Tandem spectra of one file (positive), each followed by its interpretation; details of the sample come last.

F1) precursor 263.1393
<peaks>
70.0294	44 C3H4NO+ loss of C11H15NO2
70.0658	999 C4H8N+ loss of C10H11NO3
84.0814	112 C5H10N+ loss of C9H9NO3
86.0970	69 C5H12N+ loss of C9H7NO3
110.0716	40
112.0760	114 C6H10NO+ loss of C8H9NO2
120.0810	116 C8H10N+ loss of C6H9NO3
134.0601	131 C8H8NO+ loss of C6H11NO2
152.0706	342 C8H10NO2+ loss of C6H9NO
263.1390	349 C14H19N2O3+ (precursor)
</peaks>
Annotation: Ion formula C14H19N2O3+; adduct and structure open. Confidence 0.99. It comes off at 7.5 min.

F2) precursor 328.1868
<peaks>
70.0658	999 C4H8N+
72.0814	160 C4H10N+
74.0607	118 C3H8NO+
84.0813	140 C5H10N+
86.0970	589 C5H12N+
110.0716	158 C5H8N3+
116.0708	499 C5H10NO2+
128.1071	340 C7H14NO+
158.0924	183 C6H12N3O2+ loss of C9H14O3
171.1127	119 C8H15N2O2+ loss of C7H11NO3
175.1190	339
187.1441	202 C9H19N2O2+ loss of C6H7NO3
217.1301	153
229.1546	328 C11H21N2O3+ loss of C4H5NO2
</peaks>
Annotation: C15H26N3O5+; most likely C15H25N3O5 as [M+H]+. No structure assigned. Confidence 0.97. It comes off at 7.5 min.

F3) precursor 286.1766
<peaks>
70.0658	999 C4H8N+
84.0813	247 C5H10N+
86.0969	753 C5H12N+
99.0557	240 C4H7N2O+ loss of C9H17NO3
116.0708	731 C5H10NO2+ loss of C8H14N2O2
126.0915	110 C7H12NO+ loss of C6H12N2O3
127.0503	531 C5H7N2O2+ loss of C8H17NO2
127.0867	567 C6H11N2O+ loss of C7H13NO3
143.1179	268 C7H15N2O+ loss of C6H9NO3
155.0814	342 C7H11N2O2+ loss of C6H13NO2
172.0716	316 C6H10N3O3+ loss of C7H14O
229.1545	124 C11H21N2O3+ loss of C2H3NO
240.1341	559 C11H18N3O3+ loss of C2H6O
286.1765	161 C13H24N3O4+ (precursor)
</peaks>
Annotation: C13H24N3O4+; most likely C13H23N3O4 as [M+H]+. No structure assigned. Confidence 0.98. It comes off at 7.5 min.

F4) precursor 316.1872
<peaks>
70.0658	325 C4H8N+
72.0815	157 C4H10N+
84.0450	192 C4H6NO+
84.0814	396 C5H10N+
86.0970	999 C5H12N+
116.0709	222 C5H10NO2+
120.0811	153 C8H10N+ loss of C6H16N2O5
129.1024	115 C6H13N2O+ loss of C8H13NO4
130.0500	182 C5H8NO3+ loss of C9H18N2O2
132.1021	126 C6H14NO2+ loss of C8H12N2O3
170.0450	157 C7H8NO4+ loss of C7H18N2O
201.1235	761 C9H17N2O3+ loss of C5H9NO2
229.1185	136 C10H17N2O4+ loss of C4H9NO
272.1621	112
</peaks>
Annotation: C14H26N3O5+; most likely C14H25N3O5 as [M+H]+. No structure assigned. Confidence 0.94. It comes off at 7.6 min.

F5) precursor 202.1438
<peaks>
81.0705	156 C6H9+ loss of C4H11NO3
88.0399	822 C3H6NO2+ loss of C7H14O
107.0859	298 C8H11+ loss of C2H9NO3
110.0604	112 C6H8NO+ loss of C4H12O2
114.0553	195 C5H8NO2+ loss of C5H12O
121.1015	114 C9H13+ loss of CH7NO3
124.1123	166 C8H14N+ loss of C2H6O3
138.1278	129 C9H16N+ loss of CH2O2 + H2O
142.1227	312 C8H16NO+ loss of C2H4O2
149.0962	124 C10H13O+ loss of 2 H2O + NH3
166.1227	319 C10H16NO+ loss of 2 H2O
167.1067	127 C10H15O2+ loss of H2O + NH3
184.1333	999 C10H18NO2+ loss of H2O
202.1440	589 C10H20NO3+ (precursor)
</peaks>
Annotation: C10H20NO3+; most likely C10H19NO3 as [M+H]+. No structure assigned. Confidence 0.85. It comes off at 7.6 min.

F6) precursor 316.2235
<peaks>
70.0658	66 C4H8N+
72.0814	321 C4H10N+
86.0970	999 C5H12N+
116.0709	139 C5H10NO2+
171.1492	174 C9H19N2O+ loss of C6H11NO3
173.1285	63 C8H17N2O2+ loss of C7H13NO2
199.1442	85 C10H19N2O2+ loss of C5H11NO2
199.1805	432 C11H23N2O+ loss of C4H7NO3
203.1390	43 C9H19N2O3+ loss of C6H11NO
227.1754	122 C12H23N2O2+ loss of C3H7NO2
</peaks>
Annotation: C15H30N3O4+; most likely C15H29N3O4 as [M+H]+. No structure assigned. Confidence 0.98. It comes off at 7.6 min.

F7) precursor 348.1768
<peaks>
74.0607	157 C3H8NO+
86.0970	999 C5H12N+
98.0605	158 C5H8NO+
120.0658	94 C4H10NO3+
126.0551	171 C6H8NO2+
132.1020	93 C6H14NO2+
138.0550	188 C7H8NO2+
171.0764	186 C7H11N2O3+ loss of C7H15NO4
189.0870	199 C7H13N2O4+ loss of C7H13NO3
201.1234	839 C9H17N2O3+ loss of C5H9NO4
217.0818	189 C8H13N2O5+ loss of C6H13NO2
229.1182	143 C10H17N2O4+ loss of C4H9NO3
257.1495	179 C12H21N2O4+ loss of C2H5NO3
330.1656	98 C14H24N3O6+ loss of H2O
</peaks>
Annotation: C14H26N3O7+; most likely C14H25N3O7 as [M+H]+. No structure assigned. Class: Polypeptides. Confidence 0.94. It comes off at 7.6 min.

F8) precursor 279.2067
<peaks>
84.0813	483 C5H10N+ loss of C11H17NO2
130.0863	134 C6H12NO2+ loss of C10H15N
147.0916	999 C9H11N2+ loss of C7H16O2
150.1277	358 C10H16N+ loss of C6H11NO2
219.0568	82
234.1851	57 C15H24NO+ loss of CH3NO
279.2062	290 C16H27N2O2+ (precursor)
</peaks>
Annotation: Ion formula C16H27N2O2+; adduct and structure open. Confidence 0.90. It comes off at 7.6 min.

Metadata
Source: Streptomyces pratensis
Instrument: Q Exactive
This injection: extract: PBS; medium: SY; genotype: wild type
Dataset: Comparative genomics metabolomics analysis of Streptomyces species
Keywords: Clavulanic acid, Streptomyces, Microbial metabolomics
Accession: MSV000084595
